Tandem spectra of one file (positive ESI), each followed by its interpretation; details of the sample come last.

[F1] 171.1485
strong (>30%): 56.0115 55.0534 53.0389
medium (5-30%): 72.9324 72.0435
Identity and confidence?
Ion C9H19N2O+, likely [M+H]+ of C9H18N2O; structure open. Confidence 0.94. Retention time: 1.6 min.
Peaks:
- 72.0435 C3H6NO+ (loss of C6H13N)
- 56.0115 C2H2NO+ (loss of C7H17N)
- 55.0534 C4H7+ (loss of C5H12N2O)
- 53.0389 C4H5+ (loss of C5H14N2O)
Possible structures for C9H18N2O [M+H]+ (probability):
- 3-Cyclohexyl-1,1-dimethylurea, CN(C)C(=O)NC1CCCCC1 0.14
- something else 0.86

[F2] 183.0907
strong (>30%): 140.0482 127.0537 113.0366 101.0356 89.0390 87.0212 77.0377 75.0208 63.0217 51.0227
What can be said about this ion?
Ion C12H11N2+, likely [M+H]+ of C12H10N2; structure open. Confidence 0.97. Retention time: 1.8 min.
Peaks:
- 140.0482 C10H6N+ (loss of C2H5N)
- 127.0537 C10H7+ (loss of C2H4N2)
- 113.0366 C9H5+ (loss of C3H6N2)
- 89.0390 C7H5+ (loss of C5H6N2)
- 77.0377 C6H5+ (loss of C6H6N2)
- 63.0217 C5H3+ (loss of C7H8N2)
- 51.0227 C4H3+ (loss of C8H8N2)
Possible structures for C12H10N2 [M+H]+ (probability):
- 5,10-dihydrophenazine, c1ccc2c(c1)Nc1ccccc1N2 0.07
- 9H-carbazol-3-amine, Nc1ccc2[nH]c3ccccc3c2c1 0.05
- something else 0.88

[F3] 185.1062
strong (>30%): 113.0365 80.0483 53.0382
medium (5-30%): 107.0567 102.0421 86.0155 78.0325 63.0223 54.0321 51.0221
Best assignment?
Ion C12H13N2+, likely [M+H]+ of C12H12N2; structure open. Confidence 0.95. Retention time: 1.9 min.
Peaks:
- 80.0483 C5H6N+ (loss of C7H7N)
- 78.0325 C5H4N+ (loss of C7H9N)
- 63.0223 C5H3+ (loss of C7H10N2)
- 54.0321 C3H4N+ (loss of C9H9N)
- 53.0382 C4H5+ (loss of C8H8N2)
- 51.0221 C4H3+ (loss of C8H10N2)

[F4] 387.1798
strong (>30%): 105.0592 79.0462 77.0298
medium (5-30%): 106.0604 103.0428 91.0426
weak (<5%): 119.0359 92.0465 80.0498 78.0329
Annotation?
Unknown. Retention time: 1.9 min.

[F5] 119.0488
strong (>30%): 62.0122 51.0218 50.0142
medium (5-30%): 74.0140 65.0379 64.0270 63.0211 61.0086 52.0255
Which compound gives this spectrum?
Ion C8H7O+, likely [M+H]+ of C8H6O; structure open. Confidence 0.91. Retention time: 2.3 min.
Peaks:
- 65.0379 C5H5+ (loss of C3H2O)
- 63.0211 C5H3+ (loss of C3H4O)
- 51.0218 C4H3+ (loss of C4H4O)

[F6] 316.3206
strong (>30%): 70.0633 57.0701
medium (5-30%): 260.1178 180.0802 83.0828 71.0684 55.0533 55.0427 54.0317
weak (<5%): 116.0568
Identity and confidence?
The ion is C19H42NO2+. Confidence 1.00. Retention time: 2.3 min.
Peaks:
- 70.0633 C4H8N+
- 57.0701 C4H9+
- 55.0533 C4H7+

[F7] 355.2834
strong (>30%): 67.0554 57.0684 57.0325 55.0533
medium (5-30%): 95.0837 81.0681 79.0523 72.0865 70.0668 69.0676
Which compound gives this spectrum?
The ion is C21H39O4+. Confidence 1.00. Retention time: 2.5 min.
Peaks:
- 95.0837 C7H11+
- 81.0681 C6H9+
- 79.0523 C6H7+
- 67.0554 C5H7+
- 57.0684 C4H9+
- 57.0325 C3H5O+
- 55.0533 C4H7+

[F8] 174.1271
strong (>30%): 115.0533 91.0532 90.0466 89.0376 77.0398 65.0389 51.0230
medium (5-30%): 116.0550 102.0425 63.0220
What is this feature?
C12H15N, [M+H]+: 2,2,4-Trimethyl-1,2-dihydroquinoline or an isomer (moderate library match). C1(C)=CC(C)(C)Nc2ccccc21. Retention time: 2.5 min.
Peaks:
- 115.0533 C9H7+ (loss of C3H9N)
- 91.0532 C7H7+ (loss of C5H9N)
- 89.0376 C7H5+ (loss of C5H11N)
- 77.0398 C6H5+ (loss of C6H11N)
- 65.0389 C5H5+ (loss of C7H11N)
- 63.0220 C5H3+ (loss of C7H13N)
- 51.0230 C4H3+ (loss of C8H13N)

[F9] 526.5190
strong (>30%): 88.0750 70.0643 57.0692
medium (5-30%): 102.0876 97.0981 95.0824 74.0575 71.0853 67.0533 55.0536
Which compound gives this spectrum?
The ion is C33H68NO3+. Confidence 0.96. Retention time: 3.0 min.
Peaks:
- 71.0853 C5H11+
- 67.0533 C5H7+
- 57.0692 C4H9+
- 55.0536 C4H7+

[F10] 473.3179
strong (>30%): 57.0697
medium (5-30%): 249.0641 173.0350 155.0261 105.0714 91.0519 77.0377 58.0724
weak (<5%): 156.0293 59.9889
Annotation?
The ion is C29H46O3P+. Confidence 0.98. Retention time: 3.2 min.
Peaks:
- 249.0641 C13H14O3P+
- 173.0350 C7H10O3P+
- 77.0377 C6H5+
- 57.0697 C4H9+

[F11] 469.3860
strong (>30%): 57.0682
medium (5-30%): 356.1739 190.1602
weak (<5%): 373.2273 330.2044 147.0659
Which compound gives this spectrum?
No confident match or formula. Retention time: 3.2 min.

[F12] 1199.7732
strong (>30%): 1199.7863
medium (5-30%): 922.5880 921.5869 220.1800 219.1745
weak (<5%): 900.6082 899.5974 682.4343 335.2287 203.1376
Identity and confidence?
Best structure, with high confidence: Antioxidant 1010, CC(C)(C)c1cc(CCC(=O)OCC(COC(=O)CCc2cc(C(C)(C)C)c(O)c(C(C)(C)C)c2)(COC(=O)CCc2cc(C(C)(C)C)c(O)c(C(C)(C)C)c2)COC(=O)CCc2cc(C(C)(C)C)c(O)c(C(C)(C)C)c2)cc(C(C)(C)C)c1O (C73H108O12, [M+Na]+). Confidence 0.90. Retention time: 3.4 min.
Peaks:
- 219.1745 C15H23O+ from *Cc1cc(C(C)(C)C)c(O)c(C(C)(C)C)c1
Possible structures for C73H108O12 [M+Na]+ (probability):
- Antioxidant 1010, CC(C)(C)c1cc(CCC(=O)OCC(COC(=O)CCc2cc(C(C)(C)C)c(O)c(C(C)(C)C)c2)(COC(=O)CCc2cc(C(C)(C)C)c(O)c(C(C)(C)C)c2)COC(=O)CCc2cc(C(C)(C)C)c(O)c(C(C)(C)C)c2)cc(C(C)(C)C)c1O 0.90
- something else 0.10

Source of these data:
Source: Antarctic bacteria
Instrument: Agilent QTOF
This injection: medium: ISP4
Dataset: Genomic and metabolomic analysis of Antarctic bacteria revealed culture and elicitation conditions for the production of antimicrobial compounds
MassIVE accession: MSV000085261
